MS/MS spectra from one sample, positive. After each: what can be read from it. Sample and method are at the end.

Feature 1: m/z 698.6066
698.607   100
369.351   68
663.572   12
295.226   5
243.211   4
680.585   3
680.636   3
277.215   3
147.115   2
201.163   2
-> Main product ions: 663.572 C45H75O3+, 369.351 C27H45+, 295.226 C18H31O3+, 243.211 C18H27+. Likely formula C45H76O4 ([M+NH4]+, ion C45H80NO4+). Class: Steroids and steroid derivatives. Estimated probability 0.98. tR 8.5 min.

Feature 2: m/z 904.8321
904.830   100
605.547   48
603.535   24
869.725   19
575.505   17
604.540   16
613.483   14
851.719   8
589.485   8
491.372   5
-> [M+NH4]+ of TG 54:2, C57H106O6 (rule-based lipid annotation). tR 8.6 min.

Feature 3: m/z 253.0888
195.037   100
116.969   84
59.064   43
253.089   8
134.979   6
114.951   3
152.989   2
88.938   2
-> Unknown. tR 8.6 min.

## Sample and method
Study organism: Homo sapiens/Rattus norvegicus
Method: QTOF positive mode
Project: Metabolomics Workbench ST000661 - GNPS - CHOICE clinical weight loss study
